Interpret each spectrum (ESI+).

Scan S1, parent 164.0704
136.0755 100 C8H10NO+ (CO lost)
164.0706 31 C9H10NO2+ (precursor)
147.1165 19
113.9638 16
93.0698 15 C7H9+ (C2HNO2 lost)
105.0700 13 C8H9+ (CHNO2 lost)
121.1011 10
131.9741 10
91.0543 10 C7H7+ (C2H3NO2 lost)
81.0699 8 C6H9+ (C3HNO2 lost)
119.0852 8
141.9781 8
72.9374 7
108.0806 6 C7H10N+ (C2O2 lost)
107.0852 6
137.0789 6
95.0851 5
100.0244 5
137.0967 5
140.0699 4
67.0547 4
90.9477 4
97.0646 4
79.0546 4
145.1011 3
86.9718 3
121.0029 3
Call: Ion formula C9H10NO2+; adduct and structure open. Observed at 200 s.
Chance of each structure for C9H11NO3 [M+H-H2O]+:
  Tyrosine, NC(Cc1ccc(O)cc1)C(=O)O (0.15)
  2-(2-imino-6-oxocyclohexylidene)propanoic acid, CC(C(=O)O)=C1C(=N)CCCC1=O (0.05)
  CC(=O)c1c(CO)cnc(C)c1O (0.04)
  3-Hydroxyphenylalanine, NC(Cc1cccc(O)c1)C(=O)O (0.03)
  none of these (0.73)

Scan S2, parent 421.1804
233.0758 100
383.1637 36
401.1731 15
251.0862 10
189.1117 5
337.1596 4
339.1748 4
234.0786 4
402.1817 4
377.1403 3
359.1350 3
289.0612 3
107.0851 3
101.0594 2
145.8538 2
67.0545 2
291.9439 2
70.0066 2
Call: Unknown. Observed at 193 s.

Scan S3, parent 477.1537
423.1223 100 C27H19O5+ (3 H2O lost)
459.1443 18 C27H23O7+ (H2O lost)
424.1256 17
441.1324 14 C27H21O6+ (2 H2O lost)
395.1289 11
413.1371 11 C26H21O5+ (CH2O2 + H2O lost)
251.0705 8 C16H11O3+
381.1107 6 C25H17O4+ (C2H8O4 lost)
353.1175 4 C24H17O3+
405.1128 4
431.1503 3
371.1277 3
460.1466 3
387.1044 3
367.1303 3
173.0599 2
377.1164 2
123.0418 2
317.3848 2
442.1382 2
162.0682 2
299.3208 1
180.0911 1
197.0804 1
Call: Ion C27H25O8+, likely [M+H]+ of C27H24O8; structure open. Observed at 214 s.

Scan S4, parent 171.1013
55.0547 100 C4H7+
97.1012 78 C7H13+ (C2H2O3 lost)
83.0856 65 C6H11+ (C3H4O3 lost)
125.0960 28 C8H13O+ (CH2O2 lost)
107.0854 23 C8H11+ (CH2O2 + H2O lost)
81.0700 20 C6H9+ (C3H6O3 lost)
79.0544 18 C6H7+ (C3H8O3 lost)
148.9770 16
69.0702 15 C5H9+
67.0546 12 C5H7+
55.0183 10 C3H3O+
83.0493 7 C5H7O+ (C4H8O2 lost)
130.9665 6
100.1118 6
69.0338 6 C4H5O+
89.0709 6
93.0698 5 C7H9+ (C2H6O3 lost)
111.0806 4 C7H11O+ (C2H4O2 lost)
142.1466 4
59.0496 4
56.9653 3
98.1047 3
56.0580 3
101.0961 3
126.0998 3
72.0447 2
88.9524 2
84.0888 2
57.0337 2
57.0700 2
54.0206 2
Call: Ion formula C9H15O3+; adduct and structure open. Likely class: Lactones. Observed at 192 s.

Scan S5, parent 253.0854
225.0908 100 C15H13O2+ (CO lost)
253.0851 45 C16H13O3+ (precursor)
207.0801 32 C15H11O+ (CH2O2 lost)
179.0856 32 C14H11+ (C2H2O3 lost)
210.0672 14 C14H10O2+•
197.0598 14 C13H9O2+ (C3H4O lost)
197.0958 13 C14H13O+ (C2O2 lost)
211.0746 13 C14H11O2+ (C2H2O lost)
67.0182 9 C4H3O+
226.0939 8
131.0490 7 C9H7O+
183.0803 6 C13H11O+ (C3H2O2 lost)
235.0745 5 C16H11O2+ (H2O lost)
211.0946 5
229.0924 5
182.0724 5
249.0921 5
157.0649 4 C11H9O+ (C5H4O2 lost)
247.1027 3
178.0777 3
165.0698 3
208.0846 3
180.0889 3
213.0549 2
141.0697 2
107.0494 2
169.1011 2
159.0439 2
55.0184 2
57.0703 2
65.9105 1
Call: Ion formula C16H13O3+; adduct and structure open. Observed at 192 s.

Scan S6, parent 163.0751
93.0699 100 C7H9+ (C3H2O2 lost)
121.1010 77
139.9818 72
119.0855 69 C9H11+ (CO2 lost)
145.1011 68
135.1169 56
107.0854 55 C8H11+ (C2O2 lost)
163.0752 49 C10H11O2+ (precursor)
79.0543 45 C6H7+ (C4H4O2 lost)
67.0545 44 C5H7+ (C5H4O2 lost)
113.9635 43
81.0701 42 C6H9+ (C4H2O2 lost)
91.0542 38 C7H7+ (C3H4O2 lost)
140.0295 36
131.9744 36
135.0801 35 C9H11O+ (CO lost)
116.9662 33
95.0491 29 C6H7O+ (C4H4O lost)
136.0756 29
100.0241 29
121.0648 27 C8H9O+ (C2H2O lost)
117.0698 24 C9H9+ (CH2O2 lost)
107.0490 23 C7H7O+ (C3H4O lost)
69.0701 20
131.0489 19 C9H7O+ (CH4O lost)
83.0492 16 C5H7O+ (C5H4O lost)
95.0852 14
97.0646 13 C6H9O+ (C4H2O lost)
109.0645 13 C7H9O+ (C3H2O lost)
135.0438 13 C8H7O2+ (C2H4 lost)
72.9374 12
55.0184 12 C3H3O+
Call: Ion formula C10H11O2+; adduct and structure open. Observed at 209 s.
Chance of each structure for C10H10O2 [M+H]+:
  2-methoxycinnamaldehyde, COc1ccccc1C=CC=O (0.07)
  spiro[bicyclo[2.2.1]hept-2-ene-5,5'-furan]-2'-one, O=C1C=CC2(CC3C=CC2C3)O1 (0.04)
  C=C1OC(=O)C2=C1CC1(CC1)C2 (0.03)
  none of these (0.86)

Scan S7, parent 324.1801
260.1643 100 C16H22NO2+ (CH2O2 + H2O lost)
306.1696 61 C17H24NO4+ (H2O lost)
288.1597 30 C17H22NO3+ (2 H2O lost)
100.0756 30 C5H10NO+
278.1749 27 C16H24NO3+ (CH2O2 lost)
161.0958 19 C11H13O+
189.0909 12 C12H13O2+
324.1822 12 C17H26NO5+ (precursor)
262.1432 12 C15H20NO3+ (C2H6O2 lost)
91.0541 9 C7H7+
261.1684 9
136.0754 8 C8H10NO+
82.0652 8 C5H8N+
133.1012 7 C10H13+
139.0754 7 C8H11O2+
178.0844 7
270.1485 6 C17H20NO2+ (3 H2O lost)
236.1268 6
55.0544 6 C4H7+
81.0698 5 C6H9+
Call: Ion formula C17H26NO5+; adduct and structure open. Observed at 208 s.

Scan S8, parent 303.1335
285.1231 100 C16H17N2O3+ (H2O lost)
257.1282 43 C15H17N2O2+ (CH2O2 lost)
258.1117 42 C15H16NO3+ (CH3NO lost)
243.1126 27 C14H15N2O2+ (C2H4O2 lost)
286.1292 9
215.0814 7 C12H11N2O2+ (C4H8O2 lost)
229.1331 7 C14H17N2O+ (C2H2O3 lost)
303.1326 7 C16H19N2O4+ (precursor)
229.0972 5 C13H13N2O2+ (C3H6O2 lost)
228.0889 5
212.1070 4
230.1163 3
214.1225 3
215.1178 2
240.1019 2
244.1172 2
239.1181 2
242.1031 2
200.1073 2
124.0752 1
213.0665 1
198.0908 1
226.0848 1
Call: Ion C16H19N2O4+, likely [M+H]+ of C16H18N2O4; structure open. Observed at 192 s.
Chance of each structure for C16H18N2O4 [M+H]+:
  C=CC1=C(C)C(=CC2=C(C)C(CCC(=O)O)C(=O)N2)NC1=O (0.38)
  C=CC1=C(C)C(=O)NC1=CC1=C(C)C(CCC(=O)O)C(=O)N1 (0.35)
  none of these (0.27)

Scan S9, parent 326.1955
326.1964 100 C17H28NO5+ (precursor)
290.1748 74 C17H24NO3+ (2 H2O lost)
208.1333 69 C12H18NO2+
308.1851 51 C17H26NO4+ (H2O lost)
272.1641 32 C17H22NO2+ (3 H2O lost)
110.0598 27 C6H8NO+
100.0755 25 C5H10NO+
262.1800 21 C16H24NO2+ (CH2O2 + H2O lost)
280.1905 18 C16H26NO3+ (CH2O2 lost)
192.1017 15 C11H14NO2+
101.0597 14 C5H9O2+
191.1065 14 C12H15O2+
173.0957 14 C12H13O+
55.0547 13 C4H7+
164.1067 13 C10H14NO+
163.1115 12 C11H15O+
176.1066 12 C11H14NO+
190.1222 12 C12H16NO+
244.1685 11 C16H22NO+ (CH6O4 lost)
180.1378 10 C11H18NO+
98.0599 9 C5H8NO+
84.0446 8 C4H6NO+
145.1006 8 C11H13+
137.0590 7 C8H9O2+
111.0806 6 C7H11O+
180.1013 6 C10H14NO2+
121.1010 5 C9H13+
209.1361 5
149.0969 4 C10H13O+
264.1942 4
163.0750 4 C10H11O2+
123.0804 4 C8H11O+
95.0484 4 C6H7O+
109.0642 4 C7H9O+
316.6554 4
85.9891 4
Call: Ion formula C17H28NO5+; adduct and structure open. Observed at 205 s.

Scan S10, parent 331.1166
295.0962 100 C18H15O4+ (2 H2O lost)
267.1013 56 C17H15O3+ (CH2O2 + H2O lost)
249.0908 26 C17H13O2+ (CH6O4 lost)
225.0909 21 C15H13O2+
253.0857 17 C16H13O3+ (C2H6O3 lost)
221.0957 15 C16H13O+
296.0994 11
277.0854 8 C18H13O3+ (3 H2O lost)
268.1052 6
271.0967 4 C16H15O4+ (C2H4O2 lost)
107.0490 4
207.0801 3
239.1060 3
250.0958 2
173.0598 2
211.0744 2
254.0890 2
313.1065 2
226.0948 2
210.0677 2
145.0646 1
222.0991 1
179.0850 1
285.1108 1
197.0953 1
Call: Ion C18H19O6+, likely [M+H]+ of C18H18O6; structure open. Observed at 203 s.
Chance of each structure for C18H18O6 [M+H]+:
  O=C(O)CCc1ccc(O)c(-c2cc(CCC(=O)O)ccc2O)c1 (0.26)
  O=C(O)CCc1ccc(Oc2cc(CCC(=O)O)ccc2O)cc1 (0.08)
  none of these (0.66)

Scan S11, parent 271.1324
161.0958 100 C11H13O+
147.0803 57 C10H11O+
271.1340 56 C17H19O3+ (precursor)
163.0750 26 C10H11O2+
123.0435 22 C7H7O2+
107.0490 20 C7H7O+
159.0800 19 C11H11O+
177.0904 17 C11H13O2+ (C6H6O lost)
133.0642 17 C9H9O+
195.0794 10 C14H11O+ (C3H8O2 lost)
125.0590 8 C7H9O2+
253.1960 8
133.1010 7 C10H13+
177.9315 7
109.9990 6
91.0543 6 C7H7+
59.8939 5
50.9401 5
Call: Ion formula C17H19O3+; adduct and structure open. Observed at 209 s.

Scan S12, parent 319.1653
166.0861 100 C9H12NO2+
148.0756 69 C9H10NO+
194.0812 44 C10H12NO3+
273.1594 20 C16H21N2O2+ (CH2O2 lost)
301.1551 10 C17H21N2O3+ (H2O lost)
231.1501 8
138.0912 6 C8H12NO+
136.0756 5 C8H10NO+
124.0752 4 C7H10NO+
Call: Ion C17H23N2O4+, likely [M+H]+ of C17H22N2O4; structure open. Observed at 210 s.

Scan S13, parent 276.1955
276.1956 100 C17H26NO2+ (precursor)
176.1431 44 C12H18N+
101.0596 8 C5H9O2+
55.0548 5 C4H7+
177.1469 3
83.0493 2 C5H7O+
59.0496 1
118.0651 1
119.0852 1
121.1005 1
Call: Ion formula C17H26NO2+; adduct and structure open. Observed at 212 s.

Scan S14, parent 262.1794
262.1800 100 C16H24NO2+ (precursor)
176.1434 65 C12H18N+ (C4H6O2 lost)
87.0440 21 C4H7O2+
245.0128 5
177.1459 4
156.8067 3
176.0724 3
139.9934 3
53.9115 3
Call: Ion formula C16H24NO2+; adduct and structure open. Observed at 203 s.

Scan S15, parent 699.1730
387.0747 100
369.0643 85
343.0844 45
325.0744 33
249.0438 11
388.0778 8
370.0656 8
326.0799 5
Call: Not annotated. Observed at 204 s.

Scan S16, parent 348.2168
348.2167 100 C20H30NO4+ (precursor)
230.1537 33 C15H20NO+
248.1642 13 C15H22NO2+
101.0597 11 C5H9O2+
55.0547 8 C4H7+
295.0964 5
83.0493 4 C5H7O+
231.1560 2
118.0647 2 C8H8N+
202.1587 2 C14H20N+
267.1013 1
59.0496 1
313.1093 1
249.1681 1
296.0986 1
Call: Tentative composition C20H30NO4+. Observed at 210 s.

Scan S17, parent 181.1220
181.1220 100 C11H17O2+ (precursor)
111.0805 66 C7H11O+ (C4H6O lost)
163.1118 55 C11H15O+ (H2O lost)
121.1011 47 C9H13+ (C2H4O2 lost)
93.0697 45 C7H9+ (C4H8O2 lost)
83.0492 44 C5H7O+ (C6H10O lost)
135.1166 36 C10H15+ (CH2O2 lost)
55.0183 23 C3H3O+
81.0699 23 C6H9+
107.0854 23 C8H11+ (C3H6O2 lost)
67.0545 23 C5H7+
145.1011 22 C11H13+ (2 H2O lost)
79.0544 21 C6H7+
140.0683 19
123.0416 18
119.0855 16 C9H11+ (C2H6O2 lost)
123.0801 13 C8H11O+ (C3H6O lost)
176.9799 12
164.0703 11
91.0541 11 C7H7+ (C4H10O2 lost)
97.0647 11 C6H9O+ (C5H8O lost)
135.0803 11 C9H11O+ (C2H6O lost)
107.0490 10 C7H7O+ (C4H10O lost)
117.0697 10 C9H9+ (C2H8O2 lost)
95.0492 10 C6H7O+ (C5H10O lost)
125.0593 9 C7H9O2+ (C4H8 lost)
121.0646 9 C8H9O+ (C3H8O lost)
111.0440 8 C6H7O2+ (C5H10 lost)
139.0744 8 C8H11O2+ (C3H6 lost)
56.9652 8
55.0546 8 C4H7+
99.0802 7 C6H11O+ (C5H6O lost)
153.1271 7 C10H17O+ (CO lost)
83.0854 7 C6H11+ (C5H6O2 lost)
105.0700 6 C8H9+ (C3H8O2 lost)
69.0698 6 C5H9+
Call: Ion formula C11H17O2+; adduct and structure open. Observed at 209 s.

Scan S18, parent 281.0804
107.0490 100 C7H7O+
237.0908 85 C16H13O2+ (CO2 lost)
263.0702 79 C17H11O3+ (H2O lost)
219.0802 75 C16H11O+ (CH2O3 lost)
253.0858 39 C16H13O3+ (CO lost)
161.0598 34 C10H9O2+
187.0749 26
145.0645 23 C10H9O+
133.0646 20 C9H9O+
239.1070 20
263.1062 18
191.0857 18 C15H11+ (C2H2O4 lost)
144.0564 16 C10H8O+•
281.0810 14 C17H13O4+ (precursor)
209.0959 14 C15H13O+ (C2O3 lost)
235.0753 13 C16H11O2+ (CH2O2 lost)
259.0470 10
264.0737 10
229.0757 9
143.0480 9
175.0753 8
179.0697 7
207.0798 7 C15H11O+ (C2H2O3 lost)
238.0943 7
262.1426 6
181.0639 6 C13H9O+
163.0718 6
220.0840 5
229.8273 5
106.8560 5
225.2810 5
53.9573 4
Call: Ion formula C17H13O4+; adduct and structure open. Observed at 192 s.

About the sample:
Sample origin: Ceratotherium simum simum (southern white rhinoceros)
Mass spectrometer: Q Exactive
Extract: methanol-water (1:1)
Setting: zoo
Material: feces
Sex: female
Method: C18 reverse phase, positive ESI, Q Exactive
Latitude and longitude as deposited: 32.88 N, 117.23 W
Health: healthy
Study: SD Zoo - Rhino fecal samples 2019
